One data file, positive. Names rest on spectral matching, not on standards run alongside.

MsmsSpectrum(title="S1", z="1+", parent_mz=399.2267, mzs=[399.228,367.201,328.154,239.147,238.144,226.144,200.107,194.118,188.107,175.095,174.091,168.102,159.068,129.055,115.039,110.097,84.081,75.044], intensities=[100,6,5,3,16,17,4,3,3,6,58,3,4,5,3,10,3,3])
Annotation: Putatively Mitragynine (C23H30N2O4, [M+H]+): CCC1CN2CCc3c([nH]c4cccc(OC)c34)C2CC1C(=COC)C(=O)OC No standard was run, so an isomer is possible. Class: Alkaloids and derivatives / Corynanthean-type alkaloids. Elutes at 1174 s.
Fragment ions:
- 399.228: C23H31N2O4+ (precursor)
- 367.201: C22H27N2O3+ (CH4O lost)
- 328.154: C19H22NO4+ (C4H9N lost)
- 238.144: C13H20NO3+
- 226.144: C12H20NO3+
- 200.107: C13H14NO+
- 194.118: C11H16NO2+
- 188.107: C12H14NO+
- 174.091: C11H12NO+
- 168.102: C9H14NO2+
- 129.055: C6H9O3+
- 110.097: C7H12N+
- 84.081: C5H10N+ tetrahydropyridinium (piperidine type)

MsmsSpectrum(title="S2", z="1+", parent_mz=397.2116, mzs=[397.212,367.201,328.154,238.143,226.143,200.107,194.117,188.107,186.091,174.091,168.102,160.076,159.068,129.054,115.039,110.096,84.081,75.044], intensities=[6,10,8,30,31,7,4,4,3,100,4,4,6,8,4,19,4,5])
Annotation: The ion is C23H29N2O4+. May be an in-source fragment. Elutes at 1174 s.
Fragment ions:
- 397.212: C23H29N2O4+ (precursor)
- 367.201: C22H27N2O3+ (CH2O lost)
- 328.154: C19H22NO4+ (C4H7N lost)
- 238.143: C13H20NO3+
- 226.143: C12H20NO3+
- 200.107: C13H14NO+
- 188.107: C12H14NO+
- 174.091: C11H12NO+
- 168.102: C9H14NO2+
- 129.054: C6H9O3+
- 115.039: C5H7O3+
- 110.096: C7H12N+
- 84.081: C5H10N+
- 75.044: C3H7O2+

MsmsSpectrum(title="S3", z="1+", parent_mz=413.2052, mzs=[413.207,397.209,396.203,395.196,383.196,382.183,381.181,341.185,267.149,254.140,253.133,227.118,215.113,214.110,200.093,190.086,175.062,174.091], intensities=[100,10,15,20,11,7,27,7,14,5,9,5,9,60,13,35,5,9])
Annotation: Likely formula C23H28N2O5 ([M+H]+, ion C23H29N2O5+). Class: Corynanthean-type alkaloids. Elutes at 1175 s.
Fragment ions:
- 413.207: C23H29N2O5+ (precursor)
- 396.203: C23H28N2O4+•
- 395.196: C23H27N2O4+ (H2O lost)
- 383.196: C22H27N2O4+ (CH2O lost)
- 381.181: C22H25N2O4+ (CH4O lost)
- 341.185: C20H25N2O3+ (C3H4O2 lost)
- 267.149: C17H19N2O+
- 254.140: C13H20NO4+
- 253.133: C16H17N2O+
- 227.118: C14H15N2O+
- 214.110: C13H14N2O+•
- 190.086: C11H12NO2+
- 174.091: C11H12NO+

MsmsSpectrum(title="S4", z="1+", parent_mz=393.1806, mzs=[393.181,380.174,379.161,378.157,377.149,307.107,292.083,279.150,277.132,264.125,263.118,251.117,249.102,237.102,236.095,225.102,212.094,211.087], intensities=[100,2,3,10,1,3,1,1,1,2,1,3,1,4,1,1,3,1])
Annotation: The ion is C23H25N2O4+. Elutes at 1177 s.
Fragment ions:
- 393.181: C23H25N2O4+ (precursor)
- 380.174: C22H24N2O4+•
- 378.157: C22H22N2O4+•
- 377.149: C22H21N2O4+ (CH4 lost)
- 307.107: C18H15N2O3+ (C5H10O lost)
- 292.083: C17H12N2O3+•
- 279.150: C18H19N2O+
- 277.132: C18H17N2O+
- 264.125: C17H16N2O+•
- 263.118: C17H15N2O+
- 251.117: C16H15N2O+
- 249.102: C16H13N2O+
- 237.102: C15H13N2O+
- 236.095: C15H12N2O+•
- 225.102: C14H13N2O+
- 212.094: C13H12N2O+•
- 211.087: C13H11N2O+

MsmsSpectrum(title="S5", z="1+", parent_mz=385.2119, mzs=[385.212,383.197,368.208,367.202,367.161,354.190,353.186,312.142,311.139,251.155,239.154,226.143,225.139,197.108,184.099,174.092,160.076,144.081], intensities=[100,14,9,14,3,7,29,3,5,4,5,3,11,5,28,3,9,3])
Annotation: The ion is C22H29N2O4+. Class: Corynanthean-type alkaloids. Elutes at 1177 s.
Fragment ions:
- 385.212: C22H29N2O4+ (precursor)
- 368.208: C22H28N2O3+•
- 367.202: C22H27N2O3+ (H2O lost)
- 353.186: C21H25N2O3+ (CH4O lost)
- 311.139: C18H19N2O3+ (C4H10O lost)
- 251.155: C17H19N2+
- 239.154: C16H19N2+
- 225.139: C15H17N2+
- 197.108: C13H13N2+
- 184.099: C12H12N2+•
- 174.092: C11H12NO+
- 160.076: C10H10NO+
- 144.081: C10H10N+

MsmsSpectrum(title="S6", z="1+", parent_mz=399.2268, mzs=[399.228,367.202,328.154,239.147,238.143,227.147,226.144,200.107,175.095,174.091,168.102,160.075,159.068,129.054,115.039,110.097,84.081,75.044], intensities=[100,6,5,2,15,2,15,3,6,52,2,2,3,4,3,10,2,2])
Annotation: [M+H]+ of Mitragynine (C23H30N2O4); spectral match. CCC1CN2CCc3c([nH]c4cccc(OC)c34)C2CC1C(=COC)C(=O)OC Isomers are not excluded. Belongs to Alkaloids and derivatives > Corynanthean-type alkaloids. Elutes at 1178 s.
Fragment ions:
- 399.228: C23H31N2O4+ (precursor)
- 367.202: C22H27N2O3+ (CH4O lost)
- 328.154: C19H22NO4+ (C4H9N lost)
- 238.143: C13H20NO3+
- 226.144: C12H20NO3+
- 200.107: C13H14NO+
- 174.091: C11H12NO+
- 168.102: C9H14NO2+
- 160.075: C10H10NO+
- 129.054: C6H9O3+
- 110.097: C7H12N+
- 75.044: C3H7O2+

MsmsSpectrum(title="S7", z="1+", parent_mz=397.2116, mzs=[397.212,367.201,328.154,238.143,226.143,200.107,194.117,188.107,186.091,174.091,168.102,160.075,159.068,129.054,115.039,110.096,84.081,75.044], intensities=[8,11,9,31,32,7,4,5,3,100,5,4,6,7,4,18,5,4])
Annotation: Likely formula C23H28N2O4 ([M+H]+, ion C23H29N2O4+). Elutes at 1178 s.
Candidates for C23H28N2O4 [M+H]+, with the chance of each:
- Paynantheine, C=CC1CN2CCc3c([nH]c4cccc(OC)c34)C2CC1C(=COC)C(=O)OC, p=30%
- none of these, p=70%
Fragment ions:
- 397.212: C23H29N2O4+ (precursor)
- 367.201: C22H27N2O3+ (CH2O lost)
- 328.154: C19H22NO4+ (C4H7N lost)
- 238.143: C13H20NO3+
- 226.143: C12H20NO3+
- 200.107: C13H14NO+
- 188.107: C12H14NO+
- 174.091: C11H12NO+
- 168.102: C9H14NO2+
- 160.075: C10H10NO+
- 129.054: C6H9O3+
- 115.039: C5H7O3+
- 110.096: C7H12N+
- 84.081: C5H10N+
- 75.044: C3H7O2+

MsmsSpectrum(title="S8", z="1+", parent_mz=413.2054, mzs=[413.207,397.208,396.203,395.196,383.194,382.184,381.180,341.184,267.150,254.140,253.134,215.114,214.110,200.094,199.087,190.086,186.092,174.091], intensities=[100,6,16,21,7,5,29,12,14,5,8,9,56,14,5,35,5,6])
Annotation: Likely formula C23H28N2O5 ([M+H]+, ion C23H29N2O5+). Class: Corynanthean-type alkaloids. Elutes at 1179 s.
Fragment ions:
- 413.207: C23H29N2O5+ (precursor)
- 396.203: C23H28N2O4+•
- 395.196: C23H27N2O4+ (H2O lost)
- 381.180: C22H25N2O4+ (CH4O lost)
- 341.184: C20H25N2O3+ (C3H4O2 lost)
- 267.150: C17H19N2O+
- 254.140: C13H20NO4+
- 253.134: C16H17N2O+
- 214.110: C13H14N2O+•
- 200.094: C12H12N2O+•
- 199.087: C12H11N2O+
- 190.086: C11H12NO2+
- 186.092: C12H12NO+
- 174.091: C11H12NO+

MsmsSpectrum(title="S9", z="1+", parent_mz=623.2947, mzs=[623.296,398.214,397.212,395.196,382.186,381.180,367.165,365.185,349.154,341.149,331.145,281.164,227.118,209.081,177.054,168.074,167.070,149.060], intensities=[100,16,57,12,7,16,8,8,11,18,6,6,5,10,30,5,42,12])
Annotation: No annotation. Elutes at 1180 s.

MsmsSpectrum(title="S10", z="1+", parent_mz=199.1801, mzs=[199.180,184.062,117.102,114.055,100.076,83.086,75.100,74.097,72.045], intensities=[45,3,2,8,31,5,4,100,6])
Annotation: Likely formula C11H22N2O ([M+H]+, ion C11H23N2O+). Class: Organic carbonic acids and derivatives. Elutes at 1181 s.
Candidates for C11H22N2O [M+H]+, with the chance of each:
- 3-cyclohexyl-1,1-diethylurea, CCN(CC)C(=O)NC1CCCCC1, p=20%
- none of these, p=80%
Fragment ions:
- 199.180: C11H23N2O+ (precursor)
- 100.076: C5H10NO+ (C6H13N lost)
- 83.086: C6H11+
- 74.097: C4H12N+
- 72.045: C3H6NO+

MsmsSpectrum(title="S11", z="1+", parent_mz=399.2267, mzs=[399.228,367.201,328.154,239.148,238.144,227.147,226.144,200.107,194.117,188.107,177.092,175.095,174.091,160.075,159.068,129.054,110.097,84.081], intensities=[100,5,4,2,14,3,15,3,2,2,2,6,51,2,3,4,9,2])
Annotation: Neutral formula C23H30N2O4 ([M+H]+); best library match Mitragynine, SMILES CCC1CN2CCc3c([nH]c4cccc(OC)c34)C2CC1C(=COC)C(=O)OC. Class: Alkaloids and derivatives / Corynanthean-type alkaloids. Elutes at 1182 s.
Fragment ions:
- 399.228: C23H31N2O4+ (precursor)
- 367.201: C22H27N2O3+ (CH4O lost)
- 328.154: C19H22NO4+ (C4H9N lost)
- 238.144: C13H20NO3+
- 226.144: C12H20NO3+
- 200.107: C13H14NO+
- 194.117: C11H16NO2+
- 188.107: C12H14NO+
- 174.091: C11H12NO+
- 160.075: C10H10NO+
- 129.054: C6H9O3+
- 110.097: C7H12N+

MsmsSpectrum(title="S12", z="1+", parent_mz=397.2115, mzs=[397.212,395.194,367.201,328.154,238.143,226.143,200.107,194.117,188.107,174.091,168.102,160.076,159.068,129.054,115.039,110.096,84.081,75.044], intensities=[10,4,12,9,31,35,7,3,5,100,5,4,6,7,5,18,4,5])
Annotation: Likely formula C23H28N2O4 ([M+H]+, ion C23H29N2O4+). Elutes at 1182 s.
Candidates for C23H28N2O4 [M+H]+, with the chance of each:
- Paynantheine, C=CC1CN2CCc3c([nH]c4cccc(OC)c34)C2CC1C(=COC)C(=O)OC, p=31%
- none of these, p=69%
Fragment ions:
- 397.212: C23H29N2O4+ (precursor)
- 367.201: C22H27N2O3+ (CH2O lost)
- 328.154: C19H22NO4+ (C4H7N lost)
- 238.143: C13H20NO3+
- 226.143: C12H20NO3+
- 200.107: C13H14NO+
- 188.107: C12H14NO+
- 174.091: C11H12NO+
- 168.102: C9H14NO2+
- 160.076: C10H10NO+
- 129.054: C6H9O3+
- 115.039: C5H7O3+
- 110.096: C7H12N+
- 84.081: C5H10N+
- 75.044: C3H7O2+

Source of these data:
Source: Mitragyna speciosa
MS platform: Q Exactive Plus
Sample metadata: strain: red vein; method: positive mode, Q Exactive Plus; material: leaf
Dataset: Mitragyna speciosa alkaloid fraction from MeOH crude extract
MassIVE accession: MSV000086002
